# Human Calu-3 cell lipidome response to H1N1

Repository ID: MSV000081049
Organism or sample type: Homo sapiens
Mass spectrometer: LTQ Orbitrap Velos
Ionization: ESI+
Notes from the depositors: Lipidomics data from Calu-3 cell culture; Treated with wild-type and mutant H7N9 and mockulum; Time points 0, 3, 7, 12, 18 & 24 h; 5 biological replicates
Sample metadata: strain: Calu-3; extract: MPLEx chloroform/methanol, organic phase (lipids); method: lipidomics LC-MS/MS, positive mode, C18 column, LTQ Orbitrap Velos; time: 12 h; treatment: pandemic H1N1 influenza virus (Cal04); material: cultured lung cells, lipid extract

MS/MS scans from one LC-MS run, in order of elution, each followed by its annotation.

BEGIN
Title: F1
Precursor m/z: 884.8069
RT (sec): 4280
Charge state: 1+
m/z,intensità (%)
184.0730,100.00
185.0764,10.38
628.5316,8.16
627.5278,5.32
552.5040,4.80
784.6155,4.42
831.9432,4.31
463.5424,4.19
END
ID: Unknown.

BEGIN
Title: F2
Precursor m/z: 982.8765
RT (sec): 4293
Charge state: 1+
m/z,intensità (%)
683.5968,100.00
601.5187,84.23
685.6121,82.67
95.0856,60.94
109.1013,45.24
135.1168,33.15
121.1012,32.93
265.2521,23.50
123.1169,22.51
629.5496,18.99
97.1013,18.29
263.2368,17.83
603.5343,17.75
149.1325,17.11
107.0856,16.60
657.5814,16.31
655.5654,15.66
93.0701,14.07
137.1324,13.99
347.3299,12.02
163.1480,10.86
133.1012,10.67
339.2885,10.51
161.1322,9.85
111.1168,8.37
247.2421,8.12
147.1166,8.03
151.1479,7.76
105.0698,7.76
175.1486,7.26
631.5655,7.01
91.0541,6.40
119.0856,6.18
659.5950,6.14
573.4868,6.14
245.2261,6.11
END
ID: triacylglycerol; TG 60:5; C63H112O6; [M+NH4]+. Only the total of carbons and double bonds is known.
Fragment ions: 685.6121 C45H81O4+; 683.5968 C45H79O4+; 659.5950 C43H79O4+; 657.5814 C43H77O4+; 655.5654 C43H75O4+; 631.5655 C41H75O4+; 629.5496 C41H73O4+; 603.5343 C39H71O4+; 601.5187 C39H69O4+; 573.4868 C37H65O4+; 347.3299 C24H43O+; 339.2885 C21H39O3+; 265.2521 C18H33O+; 263.2368 C18H31O+; 247.2421 C18H31+; 245.2261 C18H29+; 175.1486 C13H19+; 163.1480 C12H19+; 161.1322 C12H17+; 151.1479 C11H19+; 149.1325 C11H17+; 147.1166 C11H15+; 137.1324 C10H17+; 135.1168 C10H15+; 133.1012 C10H13+; 123.1169 C9H15+; 121.1012 C9H13+; 119.0856 C9H11+; 111.1168 C8H15+; 109.1013 C8H13+; 107.0856 C8H11+; 105.0698 C8H9+; 97.1013 C7H13+; 95.0856 C7H11+; 93.0701 C7H9+; 91.0541 C7H7+

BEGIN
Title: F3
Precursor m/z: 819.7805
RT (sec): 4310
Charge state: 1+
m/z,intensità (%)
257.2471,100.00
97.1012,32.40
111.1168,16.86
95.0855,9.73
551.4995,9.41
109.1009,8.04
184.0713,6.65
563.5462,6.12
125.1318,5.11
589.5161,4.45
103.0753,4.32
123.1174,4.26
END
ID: Ion C53H103O5+, likely [M+H]+ of C53H102O5; structure open.
Fragment ions: 257.2471 C16H33O2+; 125.1318 C9H17+; 123.1174 C9H15+; 111.1168 C8H15+; 109.1009 C8H13+; 103.0753 C5H11O2+; 97.1012 C7H13+; 95.0855 C7H11+

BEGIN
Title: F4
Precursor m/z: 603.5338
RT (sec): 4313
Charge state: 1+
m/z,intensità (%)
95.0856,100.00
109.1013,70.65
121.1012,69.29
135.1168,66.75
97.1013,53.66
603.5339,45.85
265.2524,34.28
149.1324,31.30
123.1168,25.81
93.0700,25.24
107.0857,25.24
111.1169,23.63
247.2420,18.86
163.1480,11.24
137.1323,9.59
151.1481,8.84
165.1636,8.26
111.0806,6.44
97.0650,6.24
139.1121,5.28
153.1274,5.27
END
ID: Ion C39H71O4+, likely [M+H-H2O]+ of C39H72O5; structure open. Likely class: Glycerolipids.
Fragment ions: 603.5339 C39H71O4+ (precursor); 265.2524 C18H33O+; 247.2420 C18H31+; 165.1636 C12H21+; 163.1480 C12H19+; 153.1274 C10H17O+; 151.1481 C11H19+; 149.1324 C11H17+; 139.1121 C9H15O+; 137.1323 C10H17+; 135.1168 C10H15+; 123.1168 C9H15+; 121.1012 C9H13+; 111.1169 C8H15+; 111.0806 C7H11O+; 109.1013 C8H13+; 107.0857 C8H11+; 97.1013 C7H13+; 97.0650 C6H9O+; 95.0856 C7H11+; 93.0700 C7H9+

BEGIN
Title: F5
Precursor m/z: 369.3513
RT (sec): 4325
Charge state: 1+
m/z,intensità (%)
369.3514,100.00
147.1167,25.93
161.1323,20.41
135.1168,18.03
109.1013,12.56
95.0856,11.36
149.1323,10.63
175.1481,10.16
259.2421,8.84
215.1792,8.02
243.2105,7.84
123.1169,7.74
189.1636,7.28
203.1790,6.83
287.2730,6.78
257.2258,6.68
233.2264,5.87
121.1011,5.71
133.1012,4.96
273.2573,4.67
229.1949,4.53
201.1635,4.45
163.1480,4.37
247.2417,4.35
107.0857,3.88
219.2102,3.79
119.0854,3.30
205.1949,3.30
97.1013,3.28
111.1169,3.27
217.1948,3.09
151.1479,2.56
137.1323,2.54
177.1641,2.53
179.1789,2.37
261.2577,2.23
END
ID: The ion is C27H45+. Likely class: Steroids and steroid derivatives.
Fragment ions: 369.3514 C27H45+ (precursor); 287.2730 C21H35+ (C6H10 lost); 273.2573 C20H33+ (C7H12 lost); 261.2577 C19H33+; 259.2421 C19H31+; 257.2258 C19H29+; 247.2417 C18H31+; 243.2105 C18H27+; 233.2264 C17H29+; 229.1949 C17H25+; 219.2102 C16H27+; 217.1948 C16H25+; 215.1792 C16H23+; 205.1949 C15H25+; 203.1790 C15H23+; 201.1635 C15H21+; 189.1636 C14H21+; 179.1789 C13H23+; 177.1641 C13H21+; 175.1481 C13H19+; 163.1480 C12H19+; 161.1323 C12H17+; 151.1479 C11H19+; 149.1323 C11H17+; 147.1167 C11H15+; 137.1323 C10H17+; 135.1168 C10H15+; 133.1012 C10H13+; 123.1169 C9H15+; 121.1011 C9H13+; 119.0854 C9H11+; 111.1169 C8H15+; 109.1013 C8H13+; 107.0857 C8H11+; 97.1013 C7H13+; 95.0856 C7H11+

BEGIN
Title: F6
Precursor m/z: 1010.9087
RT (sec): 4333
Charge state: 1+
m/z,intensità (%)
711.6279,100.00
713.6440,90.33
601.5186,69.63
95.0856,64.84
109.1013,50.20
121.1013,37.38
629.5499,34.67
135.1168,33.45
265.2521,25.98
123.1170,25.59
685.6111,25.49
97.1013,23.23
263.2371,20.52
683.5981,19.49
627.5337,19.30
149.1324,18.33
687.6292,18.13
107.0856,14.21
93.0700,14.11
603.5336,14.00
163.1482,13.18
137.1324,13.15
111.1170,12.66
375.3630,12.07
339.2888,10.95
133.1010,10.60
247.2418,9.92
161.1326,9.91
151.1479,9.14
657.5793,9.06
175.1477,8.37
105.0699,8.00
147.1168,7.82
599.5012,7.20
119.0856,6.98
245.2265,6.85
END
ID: Level 3: TG 62:5 | C65H116O6 | [M+NH4]+.
Fragment ions: 713.6440 C47H85O4+; 711.6279 C47H83O4+; 687.6292 C45H83O4+; 685.6111 C45H81O4+; 683.5981 C45H79O4+; 657.5793 C43H77O4+; 629.5499 C41H73O4+; 627.5337 C41H71O4+; 603.5336 C39H71O4+; 601.5186 C39H69O4+; 599.5012 C39H67O4+; 375.3630 C26H47O+; 339.2888 C21H39O3+; 265.2521 C18H33O+; 263.2371 C18H31O+; 247.2418 C18H31+; 245.2265 C18H29+; 175.1477 C13H19+; 163.1482 C12H19+; 161.1326 C12H17+; 151.1479 C11H19+; 149.1324 C11H17+; 147.1168 C11H15+; 137.1324 C10H17+; 135.1168 C10H15+; 133.1010 C10H13+; 123.1170 C9H15+; 121.1013 C9H13+; 119.0856 C9H11+; 111.1170 C8H15+; 109.1013 C8H13+; 107.0856 C8H11+; 105.0699 C8H9+; 97.1013 C7H13+; 95.0856 C7H11+; 93.0700 C7H9+

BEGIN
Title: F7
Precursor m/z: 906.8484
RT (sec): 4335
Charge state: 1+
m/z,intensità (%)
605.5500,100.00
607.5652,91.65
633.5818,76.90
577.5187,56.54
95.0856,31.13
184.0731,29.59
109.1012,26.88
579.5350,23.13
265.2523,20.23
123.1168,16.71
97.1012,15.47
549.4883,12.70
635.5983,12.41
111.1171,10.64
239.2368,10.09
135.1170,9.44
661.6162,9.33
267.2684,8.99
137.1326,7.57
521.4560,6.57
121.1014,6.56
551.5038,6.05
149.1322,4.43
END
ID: triacylglycerol; TG 54:1; C57H108O6; [M+NH4]+. Sum composition; the individual chains are not resolved.
Fragment ions: 661.6162 C43H81O4+; 635.5983 C41H79O4+; 633.5818 C41H77O4+; 607.5652 C39H75O4+; 605.5500 C39H73O4+; 579.5350 C37H71O4+; 577.5187 C37H69O4+; 551.5038 C35H67O4+; 549.4883 C35H65O4+; 521.4560 C33H61O4+; 267.2684 C18H35O+; 265.2523 C18H33O+; 239.2368 C16H31O+; 149.1322 C11H17+; 137.1326 C10H17+; 135.1170 C10H15+; 123.1168 C9H15+; 121.1014 C9H13+; 111.1171 C8H15+; 109.1012 C8H13+; 97.1012 C7H13+; 95.0856 C7H11+

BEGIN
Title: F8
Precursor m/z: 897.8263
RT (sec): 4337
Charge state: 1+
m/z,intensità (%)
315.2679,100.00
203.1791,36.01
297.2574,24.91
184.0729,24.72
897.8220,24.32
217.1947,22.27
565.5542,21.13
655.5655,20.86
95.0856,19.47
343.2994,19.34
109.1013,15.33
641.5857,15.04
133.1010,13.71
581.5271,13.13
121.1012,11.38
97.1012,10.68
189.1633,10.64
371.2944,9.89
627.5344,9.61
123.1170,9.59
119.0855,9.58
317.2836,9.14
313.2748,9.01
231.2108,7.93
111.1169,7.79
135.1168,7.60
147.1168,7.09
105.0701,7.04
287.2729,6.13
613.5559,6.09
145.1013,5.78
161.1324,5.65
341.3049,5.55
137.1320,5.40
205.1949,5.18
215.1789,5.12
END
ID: Ion C59H109O5+, likely [M+H]+ of C59H108O5; structure open. Likely class: Glycerolipids.
Fragment ions: 897.8220 C59H109O5+ (precursor); 655.5655 C43H75O4+; 641.5857 C43H77O3+; 627.5344 C41H71O4+; 613.5559 C41H73O3+; 581.5271 C40H69O2+; 565.5542 C37H73O3+; 371.2944 C25H39O2+; 343.2994 C24H39O+; 341.3049 C21H41O3+; 317.2836 C22H37O+; 315.2679 C22H35O+; 313.2748 C19H37O3+; 297.2574 C22H33+; 287.2729 C21H35+; 231.2108 C17H27+; 217.1947 C16H25+; 215.1789 C16H23+; 205.1949 C15H25+; 203.1791 C15H23+; 189.1633 C14H21+; 184.0729 C9H12O4+•; 161.1324 C12H17+; 147.1168 C11H15+; 145.1013 C11H13+; 137.1320 C10H17+; 135.1168 C10H15+; 133.1010 C10H13+; 123.1170 C9H15+; 121.1012 C9H13+; 119.0855 C9H11+; 111.1169 C8H15+; 109.1013 C8H13+; 105.0701 C8H9+; 97.1012 C7H13+; 95.0856 C7H11+

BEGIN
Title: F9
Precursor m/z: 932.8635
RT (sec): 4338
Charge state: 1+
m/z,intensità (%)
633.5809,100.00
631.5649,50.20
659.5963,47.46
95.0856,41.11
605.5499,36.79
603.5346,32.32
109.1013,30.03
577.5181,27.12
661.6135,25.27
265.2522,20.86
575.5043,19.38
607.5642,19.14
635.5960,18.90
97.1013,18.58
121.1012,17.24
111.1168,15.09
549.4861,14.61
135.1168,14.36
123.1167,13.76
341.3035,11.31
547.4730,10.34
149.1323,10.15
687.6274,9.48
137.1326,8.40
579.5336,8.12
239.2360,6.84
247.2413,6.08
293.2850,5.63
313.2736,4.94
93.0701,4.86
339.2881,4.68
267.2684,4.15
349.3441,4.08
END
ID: [M+NH4]+ of TG 56:2, C59H110O6 (rule-based lipid annotation).
Fragment ions: 687.6274 C45H83O4+; 661.6135 C43H81O4+; 659.5963 C43H79O4+; 635.5960 C41H79O4+; 633.5809 C41H77O4+; 631.5649 C41H75O4+; 607.5642 C39H75O4+; 605.5499 C39H73O4+; 603.5346 C39H71O4+; 579.5336 C37H71O4+; 577.5181 C37H69O4+; 575.5043 C37H67O4+; 549.4861 C35H65O4+; 547.4730 C35H63O4+; 341.3035 C21H41O3+; 339.2881 C21H39O3+; 313.2736 C19H37O3+; 293.2850 C20H37O+; 267.2684 C18H35O+; 265.2522 C18H33O+; 247.2413 C18H31+; 239.2360 C16H31O+; 149.1323 C11H17+; 137.1326 C10H17+; 135.1168 C10H15+; 123.1167 C9H15+; 121.1012 C9H13+; 111.1168 C8H15+; 109.1013 C8H13+; 97.1013 C7H13+; 95.0856 C7H11+; 93.0701 C7H9+

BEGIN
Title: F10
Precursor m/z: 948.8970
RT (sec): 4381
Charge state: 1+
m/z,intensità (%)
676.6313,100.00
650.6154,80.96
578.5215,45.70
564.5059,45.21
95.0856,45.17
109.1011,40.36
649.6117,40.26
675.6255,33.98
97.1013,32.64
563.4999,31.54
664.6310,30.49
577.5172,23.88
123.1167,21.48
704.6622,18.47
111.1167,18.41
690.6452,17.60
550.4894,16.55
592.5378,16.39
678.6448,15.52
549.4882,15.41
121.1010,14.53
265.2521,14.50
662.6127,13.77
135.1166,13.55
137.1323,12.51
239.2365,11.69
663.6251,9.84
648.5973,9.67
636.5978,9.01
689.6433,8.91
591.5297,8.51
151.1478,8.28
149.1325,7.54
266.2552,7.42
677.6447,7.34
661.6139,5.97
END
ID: triacylglycerol; TG 57:1; C60H114O6; [M+NH4]+. Only the total of carbons and double bonds is known.
Fragment ions: 689.6433 C45H85O4+; 677.6447 C44H85O4+; 675.6255 C44H83O4+; 663.6251 C43H83O4+; 661.6139 C43H81O4+; 649.6117 C42H81O4+; 577.5172 C37H69O4+; 549.4882 C35H65O4+; 265.2521 C18H33O+; 239.2365 C16H31O+; 151.1478 C11H19+; 149.1325 C11H17+; 137.1323 C10H17+; 135.1166 C10H15+; 123.1167 C9H15+; 121.1010 C9H13+; 111.1167 C8H15+; 109.1011 C8H13+; 97.1013 C7H13+; 95.0856 C7H11+

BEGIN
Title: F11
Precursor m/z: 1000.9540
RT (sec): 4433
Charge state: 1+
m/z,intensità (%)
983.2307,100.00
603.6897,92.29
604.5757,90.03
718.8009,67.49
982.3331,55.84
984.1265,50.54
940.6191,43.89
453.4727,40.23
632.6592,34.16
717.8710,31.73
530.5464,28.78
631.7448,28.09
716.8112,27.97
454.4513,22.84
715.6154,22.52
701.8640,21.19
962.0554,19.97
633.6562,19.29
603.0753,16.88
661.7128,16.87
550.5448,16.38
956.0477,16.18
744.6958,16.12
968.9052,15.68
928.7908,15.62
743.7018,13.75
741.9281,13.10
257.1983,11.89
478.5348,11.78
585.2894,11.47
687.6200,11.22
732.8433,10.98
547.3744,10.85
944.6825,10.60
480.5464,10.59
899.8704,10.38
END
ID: Unknown.

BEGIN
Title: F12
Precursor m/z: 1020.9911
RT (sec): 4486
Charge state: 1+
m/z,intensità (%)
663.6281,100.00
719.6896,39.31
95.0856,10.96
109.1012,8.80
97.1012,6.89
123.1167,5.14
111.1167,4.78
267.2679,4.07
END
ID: Level 3: TG 62:0 | C65H126O6 | [M+NH4]+.
Fragment ions: 719.6896 C47H91O4+; 663.6281 C43H83O4+; 267.2679 C18H35O+; 123.1167 C9H15+; 111.1167 C8H15+; 109.1012 C8H13+; 97.1012 C7H13+; 95.0856 C7H11+

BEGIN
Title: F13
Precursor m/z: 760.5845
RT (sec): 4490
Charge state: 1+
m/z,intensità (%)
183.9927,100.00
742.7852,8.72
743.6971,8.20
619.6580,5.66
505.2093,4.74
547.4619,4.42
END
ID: The ion is C42H83NO8P+. Likely class: Glycerophospholipids.
Fragment ions: 183.9927 C7H5O4P+•

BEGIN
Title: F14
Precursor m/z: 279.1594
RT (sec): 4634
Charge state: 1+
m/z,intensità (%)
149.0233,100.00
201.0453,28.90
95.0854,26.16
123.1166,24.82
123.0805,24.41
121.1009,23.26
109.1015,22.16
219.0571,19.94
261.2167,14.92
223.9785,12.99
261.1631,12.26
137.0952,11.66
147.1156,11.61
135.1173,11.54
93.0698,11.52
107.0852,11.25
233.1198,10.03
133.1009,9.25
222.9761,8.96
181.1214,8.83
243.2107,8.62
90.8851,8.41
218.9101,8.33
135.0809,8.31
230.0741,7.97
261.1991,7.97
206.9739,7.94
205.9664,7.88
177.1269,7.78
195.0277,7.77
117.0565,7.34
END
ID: Ion C16H23O4+, likely [M+H]+ of C16H22O4; structure open.
Fragment ions: 181.1214 C11H17O2+ (C5H6O2 lost); 177.1269 C12H17O+; 149.0233 C8H5O3+; 137.0952 C9H13O+; 135.1173 C10H15+; 135.0809 C9H11O+; 133.1009 C10H13+; 123.1166 C9H15+; 123.0805 C8H11O+; 121.1009 C9H13+; 109.1015 C8H13+; 107.0852 C8H11+; 95.0854 C7H11+; 93.0698 C7H9+
Candidates for C16H22O4 [M+H]+, with the chance of each: 0.30 Dibutyl phthalate, CCCCOC(=O)c1ccccc1C(=O)OCCCC; 0.05 Diisobutyl phthalate, CC(C)COC(=O)c1ccccc1C(=O)OCC(C)C; 0.65 something else

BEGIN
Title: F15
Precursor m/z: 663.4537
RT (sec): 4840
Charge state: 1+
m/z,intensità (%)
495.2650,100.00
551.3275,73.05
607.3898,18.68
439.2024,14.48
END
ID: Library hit: Tris(2,4-di-tert-butylphenyl)phosphate; C42H63O4P; [M+H]+; CC(C)(C)c1ccc(OP(=O)(Oc2ccc(C(C)(C)C)cc2C(C)(C)C)Oc2ccc(C(C)(C)C)cc2C(C)(C)C)c(C(C)(C)C)c1.
Fragment ions: 607.3898 C38H56O4P+ (C4H8 lost); 551.3275 C34H48O4P+; 495.2650 C30H40O4P+; 439.2024 C26H32O4P+
